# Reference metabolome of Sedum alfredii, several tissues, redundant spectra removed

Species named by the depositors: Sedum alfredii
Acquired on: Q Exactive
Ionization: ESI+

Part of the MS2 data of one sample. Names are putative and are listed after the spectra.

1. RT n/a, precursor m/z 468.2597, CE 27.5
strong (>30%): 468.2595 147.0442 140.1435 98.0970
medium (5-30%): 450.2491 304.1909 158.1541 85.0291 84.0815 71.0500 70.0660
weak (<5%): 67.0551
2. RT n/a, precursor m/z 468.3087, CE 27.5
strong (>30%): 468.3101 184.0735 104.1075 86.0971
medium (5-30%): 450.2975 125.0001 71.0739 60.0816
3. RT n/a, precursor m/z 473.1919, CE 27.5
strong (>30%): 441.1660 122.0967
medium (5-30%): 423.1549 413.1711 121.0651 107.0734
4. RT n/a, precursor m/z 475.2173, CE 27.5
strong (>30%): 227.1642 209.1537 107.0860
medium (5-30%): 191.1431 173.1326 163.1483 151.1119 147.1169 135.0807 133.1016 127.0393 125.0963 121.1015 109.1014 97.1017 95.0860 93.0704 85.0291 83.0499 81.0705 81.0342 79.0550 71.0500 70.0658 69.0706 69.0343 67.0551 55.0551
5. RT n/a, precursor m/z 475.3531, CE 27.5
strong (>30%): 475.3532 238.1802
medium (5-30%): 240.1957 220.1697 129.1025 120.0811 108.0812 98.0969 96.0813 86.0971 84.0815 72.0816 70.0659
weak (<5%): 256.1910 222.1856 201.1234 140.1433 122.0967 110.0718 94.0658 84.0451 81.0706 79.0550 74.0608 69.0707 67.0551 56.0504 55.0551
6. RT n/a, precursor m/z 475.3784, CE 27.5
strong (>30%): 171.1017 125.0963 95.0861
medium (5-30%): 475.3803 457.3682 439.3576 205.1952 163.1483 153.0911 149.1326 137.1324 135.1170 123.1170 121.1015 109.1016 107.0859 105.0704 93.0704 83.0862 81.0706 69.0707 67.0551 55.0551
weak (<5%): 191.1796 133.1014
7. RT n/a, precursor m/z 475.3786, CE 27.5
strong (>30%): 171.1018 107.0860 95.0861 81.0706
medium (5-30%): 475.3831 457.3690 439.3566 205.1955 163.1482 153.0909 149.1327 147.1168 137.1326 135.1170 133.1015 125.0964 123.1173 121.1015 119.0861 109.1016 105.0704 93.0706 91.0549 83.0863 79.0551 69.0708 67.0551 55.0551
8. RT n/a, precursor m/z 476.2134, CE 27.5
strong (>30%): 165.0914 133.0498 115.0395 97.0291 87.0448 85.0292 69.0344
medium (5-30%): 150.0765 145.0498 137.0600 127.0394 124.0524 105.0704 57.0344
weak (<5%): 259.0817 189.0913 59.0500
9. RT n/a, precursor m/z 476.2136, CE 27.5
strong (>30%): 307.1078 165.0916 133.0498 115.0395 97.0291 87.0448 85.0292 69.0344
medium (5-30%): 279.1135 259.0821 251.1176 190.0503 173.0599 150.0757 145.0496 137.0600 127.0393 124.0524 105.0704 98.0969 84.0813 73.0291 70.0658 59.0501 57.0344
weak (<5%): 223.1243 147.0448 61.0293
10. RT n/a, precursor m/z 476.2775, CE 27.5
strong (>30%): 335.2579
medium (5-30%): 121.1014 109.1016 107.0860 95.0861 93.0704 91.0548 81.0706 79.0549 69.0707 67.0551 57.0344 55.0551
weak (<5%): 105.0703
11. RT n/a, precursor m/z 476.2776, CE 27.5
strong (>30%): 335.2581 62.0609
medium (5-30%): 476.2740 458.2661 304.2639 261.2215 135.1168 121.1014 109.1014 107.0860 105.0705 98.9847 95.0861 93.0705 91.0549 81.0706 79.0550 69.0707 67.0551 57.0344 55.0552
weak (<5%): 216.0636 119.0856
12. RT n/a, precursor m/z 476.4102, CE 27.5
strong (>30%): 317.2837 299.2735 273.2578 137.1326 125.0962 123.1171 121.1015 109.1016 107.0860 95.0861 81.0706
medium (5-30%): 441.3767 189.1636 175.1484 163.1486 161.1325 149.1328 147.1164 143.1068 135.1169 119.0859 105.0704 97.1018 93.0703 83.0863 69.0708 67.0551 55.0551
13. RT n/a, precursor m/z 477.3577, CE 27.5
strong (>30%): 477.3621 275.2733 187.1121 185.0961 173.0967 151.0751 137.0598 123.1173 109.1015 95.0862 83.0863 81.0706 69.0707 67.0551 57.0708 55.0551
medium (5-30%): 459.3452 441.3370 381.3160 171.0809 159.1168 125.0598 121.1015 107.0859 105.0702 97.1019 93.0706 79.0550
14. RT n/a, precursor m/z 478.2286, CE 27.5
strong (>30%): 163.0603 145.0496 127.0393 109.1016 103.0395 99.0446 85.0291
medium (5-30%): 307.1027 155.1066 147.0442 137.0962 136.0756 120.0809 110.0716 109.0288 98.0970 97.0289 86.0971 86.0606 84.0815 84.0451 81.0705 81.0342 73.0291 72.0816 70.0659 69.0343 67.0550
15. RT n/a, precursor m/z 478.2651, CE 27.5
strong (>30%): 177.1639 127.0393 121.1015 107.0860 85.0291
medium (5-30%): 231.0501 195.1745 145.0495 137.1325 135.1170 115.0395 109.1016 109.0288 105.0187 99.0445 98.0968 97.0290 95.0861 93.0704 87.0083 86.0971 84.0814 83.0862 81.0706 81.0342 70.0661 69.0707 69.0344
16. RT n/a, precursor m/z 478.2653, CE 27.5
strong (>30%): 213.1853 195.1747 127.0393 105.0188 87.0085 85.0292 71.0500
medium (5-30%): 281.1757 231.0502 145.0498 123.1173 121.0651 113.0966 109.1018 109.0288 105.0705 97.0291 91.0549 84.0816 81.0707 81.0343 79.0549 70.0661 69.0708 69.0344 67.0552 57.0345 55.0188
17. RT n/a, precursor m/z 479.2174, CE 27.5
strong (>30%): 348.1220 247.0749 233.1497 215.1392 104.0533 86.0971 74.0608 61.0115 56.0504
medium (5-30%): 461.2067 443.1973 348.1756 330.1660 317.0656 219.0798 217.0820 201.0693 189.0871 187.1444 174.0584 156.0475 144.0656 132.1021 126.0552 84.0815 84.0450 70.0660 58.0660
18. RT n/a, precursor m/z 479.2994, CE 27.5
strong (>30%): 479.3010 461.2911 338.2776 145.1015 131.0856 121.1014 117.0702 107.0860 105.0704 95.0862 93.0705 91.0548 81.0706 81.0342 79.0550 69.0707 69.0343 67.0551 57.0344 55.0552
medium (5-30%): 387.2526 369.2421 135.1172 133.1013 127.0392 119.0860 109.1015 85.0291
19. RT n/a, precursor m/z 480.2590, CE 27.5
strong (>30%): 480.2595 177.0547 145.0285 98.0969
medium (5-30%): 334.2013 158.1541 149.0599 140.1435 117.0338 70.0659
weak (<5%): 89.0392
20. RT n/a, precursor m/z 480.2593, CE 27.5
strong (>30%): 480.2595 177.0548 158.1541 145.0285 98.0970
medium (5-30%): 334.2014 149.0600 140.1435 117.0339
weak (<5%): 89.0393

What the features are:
1 (468.2597): Ion formula C24H38NO8+; adduct and structure open.
Assigned peaks: 468.2595 = precursor | 450.2491 = C24H36NO7+ loss of H2O | 304.1909 = C18H26NO3+ | 158.1541 = C9H20NO+ | 147.0442 = C9H7O2+ | 140.1435 = C9H18N+ | 98.0970 = C6H12N+ | 85.0291 = C4H5O2+ | 84.0815 = C5H10N+ | 71.0500 = C4H7O+ | 70.0660 = C4H8N+ | 67.0551 = C5H7+
2 (468.3087): Lipid: LPC 14:0 (C22H46NO7P, [M+H]+).
Assigned peaks: 468.3101 = precursor | 184.0735 = C5H15NO4P+ | 125.0001 = C2H6O4P+ | 104.1075 = C5H14NO+ | 86.0971 = C5H12N+ | 60.0816 = C3H10N+
3 (473.1919): Best ion formula, uncertain: C24H29N2O8+.
Assigned peaks: 441.1660 = C23H25N2O7+ loss of CH4O | 413.1711 = C22H25N2O6+ loss of C2H4O2 | 122.0967 = C8H12N+ | 121.0651 = C8H9O+
4 (475.2173): Ion formula C22H35O11+; adduct and structure open.
Assigned peaks: 227.1642 = C13H23O3+ | 209.1537 = C13H21O2+ | 191.1431 = C13H19O+ | 173.1326 = C13H17+ | 163.1483 = C12H19+ | 151.1119 = C10H15O+ | 147.1169 = C11H15+ | 135.0807 = C9H11O+ | 133.1016 = C10H13+ | 127.0393 = C6H7O3+ | 125.0963 = C8H13O+ | 121.1015 = C9H13+ | 109.1014 = C8H13+ | 107.0860 = C8H11+ | 97.1017 = C7H13+ | 95.0860 = C7H11+ | 93.0704 = C7H9+ | 85.0291 = C4H5O2+ | 83.0499 = C5H7O+ | 81.0705 = C6H9+ | 81.0342 = C5H5O+ | 79.0550 = C6H7+ | 71.0500 = C4H7O+ | 69.0706 = C5H9+ | 69.0343 = C4H5O+ | 67.0551 = C5H7+ | 55.0551 = C4H7+
5 (475.3531): Ion formula C28H47N2O4+; adduct and structure open.
Assigned peaks: 475.3532 = precursor | 256.1910 = C14H26NO3+ | 240.1957 = C14H26NO2+ | 238.1802 = C14H24NO2+ | 222.1856 = C14H24NO+ | 220.1697 = C14H22NO+ | 201.1234 = C9H17N2O3+ | 140.1433 = C9H18N+ | 129.1025 = C6H13N2O+ | 122.0967 = C8H12N+ | 120.0811 = C8H10N+ | 108.0812 = C7H10N+ | 98.0969 = C6H12N+ | 96.0813 = C6H10N+ | 94.0658 = C6H8N+ | 86.0971 = C5H12N+ | 84.0815 = C5H10N+ | 84.0451 = C4H6NO+ | 81.0706 = C6H9+ | 79.0550 = C6H7+ | 74.0608 = C3H8NO+ | 72.0816 = C4H10N+ | 70.0659 = C4H8N+ | 69.0707 = C5H9+ | 67.0551 = C5H7+ | 56.0504 = C3H6N+ | 55.0551 = C4H7+
6 (475.3784): Ion C30H51O4+, likely [M+H]+ of C30H50O4; structure open.
Assigned peaks: 475.3803 = precursor | 457.3682 = C30H49O3+ loss of H2O | 439.3576 = C30H47O2+ loss of 2 H2O | 205.1952 = C15H25+ | 191.1796 = C14H23+ | 171.1017 = C9H15O3+ | 163.1483 = C12H19+ | 153.0911 = C9H13O2+ | 149.1326 = C11H17+ | 137.1324 = C10H17+ | 135.1170 = C10H15+ | 133.1014 = C10H13+ | 125.0963 = C8H13O+ | 123.1170 = C9H15+ | 121.1015 = C9H13+ | 109.1016 = C8H13+ | 107.0859 = C8H11+ | 105.0704 = C8H9+ | 95.0861 = C7H11+ | 93.0704 = C7H9+ | 83.0862 = C6H11+ | 81.0706 = C6H9+ | 69.0707 = C5H9+ | 67.0551 = C5H7+ | 55.0551 = C4H7+
7 (475.3786): Ion C30H51O4+, likely [M+H]+ of C30H50O4; structure open.
Assigned peaks: 475.3831 = precursor | 457.3690 = C30H49O3+ loss of H2O | 205.1955 = C15H25+ | 171.1018 = C9H15O3+ | 163.1482 = C12H19+ | 153.0909 = C9H13O2+ | 149.1327 = C11H17+ | 147.1168 = C11H15+ | 137.1326 = C10H17+ | 135.1170 = C10H15+ | 133.1015 = C10H13+ | 125.0964 = C8H13O+ | 123.1173 = C9H15+ | 121.1015 = C9H13+ | 119.0861 = C9H11+ | 109.1016 = C8H13+ | 107.0860 = C8H11+ | 105.0704 = C8H9+ | 95.0861 = C7H11+ | 93.0706 = C7H9+ | 91.0549 = C7H7+ | 83.0863 = C6H11+ | 81.0706 = C6H9+ | 79.0551 = C6H7+ | 69.0708 = C5H9+ | 67.0551 = C5H7+ | 55.0551 = C4H7+
8 (476.2134): Ion C21H34NO11+, likely [M+NH4]+ of C21H30O11; structure open. Class: Organooxygen compounds.
Assigned peaks: 259.0817 = C11H15O7+ | 189.0913 = C12H13O2+ | 165.0914 = C10H13O2+ | 150.0765 = C5H12NO4+ | 145.0498 = C6H9O4+ | 137.0600 = C8H9O2+ | 133.0498 = C5H9O4+ | 127.0394 = C6H7O3+ | 115.0395 = C5H7O3+ | 105.0704 = C8H9+ | 97.0291 = C5H5O2+ | 87.0448 = C4H7O2+ | 85.0292 = C4H5O2+ | 69.0344 = C4H5O+ | 59.0500 = C3H7O+ | 57.0344 = C3H5O+
Candidates for C21H30O11 [M+NH4]+, with the chance of each: 2-Methoxy-4-allylphenyl 6-O-apio-furanosyl-glucopyranoside, C=CCc1ccc(OC2OC(COC3OCC(O)(CO)C3O)C(O)C(O)C2O)c(OC)c1, p=50% | Gein, C=CCc1ccc(OC2OC(COC3OCC(O)C(O)C3O)C(O)C(O)C2O)c(OC)c1, p=4% | not listed, p=46%
9 (476.2136): Ion C21H34NO11+, likely [M+NH4]+ of C21H30O11; structure open. Class: Organooxygen compounds.
Assigned peaks: 259.0821 = C11H15O7+ | 190.0503 = C10H8NO3+ | 173.0599 = C11H9O2+ | 165.0916 = C10H13O2+ | 150.0757 = C5H12NO4+ | 147.0448 = C9H7O2+ | 145.0496 = C6H9O4+ | 137.0600 = C8H9O2+ | 133.0498 = C5H9O4+ | 127.0393 = C6H7O3+ | 124.0524 = C7H8O2+• | 115.0395 = C5H7O3+ | 105.0704 = C8H9+ | 97.0291 = C5H5O2+ | 87.0448 = C4H7O2+ | 85.0292 = C4H5O2+ | 73.0291 = C3H5O2+ | 69.0344 = C4H5O+ | 61.0293 = C2H5O2+ | 59.0501 = C3H7O+ | 57.0344 = C3H5O+
Candidates for C21H30O11 [M+NH4]+, with the chance of each: 2-Methoxy-4-allylphenyl 6-O-apio-furanosyl-glucopyranoside, C=CCc1ccc(OC2OC(COC3OCC(O)(CO)C3O)C(O)C(O)C2O)c(OC)c1, p=50% | Gein, C=CCc1ccc(OC2OC(COC3OCC(O)C(O)C3O)C(O)C(O)C2O)c(OC)c1, p=4% | not listed, p=46%
10 (476.2775): LPE 18:3, C23H42NO7P, [M+H]+; lysophosphatidylethanolamine by its class-specific fragments.
Assigned peaks: 121.1014 = C9H13+ | 109.1016 = C8H13+ | 107.0860 = C8H11+ | 105.0703 = C8H9+ | 95.0861 = C7H11+ | 93.0704 = C7H9+ | 91.0548 = C7H7+ | 81.0706 = C6H9+ | 79.0549 = C6H7+ | 69.0707 = C5H9+ | 67.0551 = C5H7+ | 57.0344 = C3H5O+ | 55.0551 = C4H7+
11 (476.2776): Fragments are those of a lysophosphatidylethanolamine. Mass fits LPE 18:3, C23H42NO7P, as [M+H]+. The chain is known only by its carbons and double bonds.
Assigned peaks: 476.2740 = precursor | 335.2581 = C21H35O3+ | 304.2639 = C20H34NO+ | 261.2215 = C18H29O+ | 216.0636 = C5H15NO6P+ | 135.1168 = C10H15+ | 121.1014 = C9H13+ | 119.0856 = C9H11+ | 109.1014 = C8H13+ | 107.0860 = C8H11+ | 105.0705 = C8H9+ | 98.9847 = H4O4P+ | 95.0861 = C7H11+ | 93.0705 = C7H9+ | 91.0549 = C7H7+ | 81.0706 = C6H9+ | 79.0550 = C6H7+ | 69.0707 = C5H9+ | 67.0551 = C5H7+ | 62.0609 = C2H8NO+ | 57.0344 = C3H5O+ | 55.0552 = C4H7+
12 (476.4102): Ion formula C30H54NO3+; adduct and structure open. Class: Prenol lipids.
Assigned peaks: 299.2735 = C22H35+ | 273.2578 = C20H33+ | 189.1636 = C14H21+ | 175.1484 = C13H19+ | 163.1486 = C12H19+ | 161.1325 = C12H17+ | 149.1328 = C11H17+ | 147.1164 = C11H15+ | 143.1068 = C8H15O2+ | 137.1326 = C10H17+ | 135.1169 = C10H15+ | 125.0962 = C8H13O+ | 123.1171 = C9H15+ | 121.1015 = C9H13+ | 119.0859 = C9H11+ | 109.1016 = C8H13+ | 107.0860 = C8H11+ | 105.0704 = C8H9+ | 97.1018 = C7H13+ | 95.0861 = C7H11+ | 93.0703 = C7H9+ | 83.0863 = C6H11+ | 81.0706 = C6H9+ | 69.0708 = C5H9+ | 67.0551 = C5H7+ | 55.0551 = C4H7+
13 (477.3577): Ion formula C29H49O5+; adduct and structure open.
Assigned peaks: 477.3621 = precursor | 441.3370 = C29H45O3+ loss of 2 H2O | 381.3160 = C27H41O+ loss of C2H8O4 | 275.2733 = C20H35+ | 187.1121 = C13H15O+ | 185.0961 = C13H13O+ | 173.0967 = C12H13O+ | 171.0809 = C12H11O+ | 159.1168 = C12H15+ | 151.0751 = C9H11O2+ | 137.0598 = C8H9O2+ | 125.0598 = C7H9O2+ | 123.1173 = C9H15+ | 121.1015 = C9H13+ | 109.1015 = C8H13+ | 107.0859 = C8H11+ | 105.0702 = C8H9+ | 97.1019 = C7H13+ | 95.0862 = C7H11+ | 93.0706 = C7H9+ | 83.0863 = C6H11+ | 81.0706 = C6H9+ | 79.0550 = C6H7+ | 69.0707 = C5H9+ | 67.0551 = C5H7+ | 57.0708 = C4H9+ | 55.0551 = C4H7+
14 (478.2286): Ion formula C21H36NO11+; adduct and structure open.
Assigned peaks: 307.1027 = C12H19O9+ | 163.0603 = C6H11O5+ | 155.1066 = C9H15O2+ | 147.0442 = C9H7O2+ | 145.0496 = C6H9O4+ | 137.0962 = C9H13O+ | 127.0393 = C6H7O3+ | 109.1016 = C8H13+ | 109.0288 = C6H5O2+ | 103.0395 = C4H7O3+ | 99.0446 = C5H7O2+ | 97.0289 = C5H5O2+ | 85.0291 = C4H5O2+ | 81.0705 = C6H9+ | 81.0342 = C5H5O+ | 73.0291 = C3H5O2+ | 69.0343 = C4H5O+ | 67.0550 = C5H7+
15 (478.2651): Ion C22H40NO10+, likely [M+NH4]+ of C22H36O10; structure open.
Assigned peaks: 231.0501 = C9H11O7+ | 195.1745 = C13H23O+ | 177.1639 = C13H21+ | 145.0495 = C6H9O4+ | 137.1325 = C10H17+ | 135.1170 = C10H15+ | 127.0393 = C6H7O3+ | 121.1015 = C9H13+ | 115.0395 = C5H7O3+ | 109.1016 = C8H13+ | 109.0288 = C6H5O2+ | 107.0860 = C8H11+ | 105.0187 = C3H5O4+ | 99.0445 = C5H7O2+ | 97.0290 = C5H5O2+ | 95.0861 = C7H11+ | 93.0704 = C7H9+ | 87.0083 = C3H3O3+ | 85.0291 = C4H5O2+ | 83.0862 = C6H11+ | 81.0706 = C6H9+ | 81.0342 = C5H5O+ | 69.0707 = C5H9+ | 69.0344 = C4H5O+
16 (478.2653): Ion C22H40NO10+, likely [M+NH4]+ of C22H36O10; structure open.
Assigned peaks: 281.1757 = C16H25O4+ | 231.0502 = C9H11O7+ | 213.1853 = C13H25O2+ | 195.1747 = C13H23O+ | 145.0498 = C6H9O4+ | 127.0393 = C6H7O3+ | 123.1173 = C9H15+ | 121.0651 = C8H9O+ | 113.0966 = C7H13O+ | 109.1018 = C8H13+ | 109.0288 = C6H5O2+ | 105.0705 = C8H9+ | 105.0188 = C3H5O4+ | 97.0291 = C5H5O2+ | 91.0549 = C7H7+ | 87.0085 = C3H3O3+ | 85.0292 = C4H5O2+ | 81.0707 = C6H9+ | 81.0343 = C5H5O+ | 79.0549 = C6H7+ | 71.0500 = C4H7O+ | 69.0708 = C5H9+ | 69.0344 = C4H5O+ | 67.0552 = C5H7+ | 57.0345 = C3H5O+ | 55.0188 = C3H3O+
17 (479.2174): Ion C19H35N4O8S+, likely [M+H]+ of C19H34N4O8S; structure open.
Assigned peaks: 461.2067 = C19H33N4O7S+ loss of H2O | 443.1973 = C19H31N4O6S+ loss of 2 H2O | 348.1756 = C18H26N3O2S+ | 330.1660 = C14H24N3O6+ | 247.0749 = C9H15N2O4S+ | 233.1497 = C10H21N2O4+ | 217.0820 = C8H13N2O5+ | 215.1392 = C10H19N2O3+ | 201.0693 = C8H13N2O2S+ | 189.0871 = C7H13N2O4+ | 187.1444 = C9H19N2O2+ | 174.0584 = C7H12NO2S+ | 156.0475 = C7H10NOS+ | 144.0656 = C6H10NO3+ | 132.1021 = C6H14NO2+ | 126.0552 = C6H8NO2+ | 104.0533 = C4H10NS+ | 86.0971 = C5H12N+ | 84.0815 = C5H10N+ | 84.0450 = C4H6NO+ | 74.0608 = C3H8NO+ | 70.0660 = C4H8N+ | 61.0115 = C2H5S+ | 58.0660 = C3H8N+ | 56.0504 = C3H6N+
Candidates for C19H34N4O8S [M+H]+, with the chance of each: CSCCC(N)C(=O)NC(CC(=O)O)C(=O)NC(C(=O)NC(CC(C)C)C(=O)O)C(C)O (in silico), p=13% | CCC(C)C(NC(=O)C(NC(=O)C(CC(=O)O)NC(=O)C(N)CCSC)C(C)O)C(=O)O (in silico), p=4% | not listed, p=83%
18 (479.2994): Ion formula C27H43O7+; adduct and structure open.
Assigned peaks: 479.3010 = precursor | 461.2911 = C27H41O6+ loss of H2O | 145.1015 = C11H13+ | 135.1172 = C10H15+ | 133.1013 = C10H13+ | 131.0856 = C10H11+ | 127.0392 = C6H7O3+ | 121.1014 = C9H13+ | 119.0860 = C9H11+ | 117.0702 = C9H9+ | 109.1015 = C8H13+ | 107.0860 = C8H11+ | 105.0704 = C8H9+ | 95.0862 = C7H11+ | 93.0705 = C7H9+ | 91.0548 = C7H7+ | 85.0291 = C4H5O2+ | 81.0706 = C6H9+ | 81.0342 = C5H5O+ | 79.0550 = C6H7+ | 69.0707 = C5H9+ | 69.0343 = C4H5O+ | 67.0551 = C5H7+ | 57.0344 = C3H5O+ | 55.0552 = C4H7+
19 (480.2590): Ion C25H38NO8+, likely [M+H]+ of C25H37NO8; structure open. Class: Cinnamic acids and derivatives.
Assigned peaks: 480.2595 = precursor | 334.2013 = C19H28NO4+ | 177.0547 = C10H9O3+ | 158.1541 = C9H20NO+ | 149.0599 = C9H9O2+ | 145.0285 = C9H5O2+ | 140.1435 = C9H18N+ | 117.0338 = C8H5O+ | 98.0969 = C6H12N+ | 89.0392 = C7H5+ | 70.0659 = C4H8N+
20 (480.2593): Ion C25H38NO8+, likely [M+H]+ of C25H37NO8; structure open. Class: Cinnamic acids and derivatives.
Assigned peaks: 480.2595 = precursor | 334.2014 = C19H28NO4+ | 177.0548 = C10H9O3+ | 158.1541 = C9H20NO+ | 149.0600 = C9H9O2+ | 145.0285 = C9H5O2+ | 140.1435 = C9H18N+ | 117.0339 = C8H5O+ | 98.0970 = C6H12N+ | 89.0393 = C7H5+
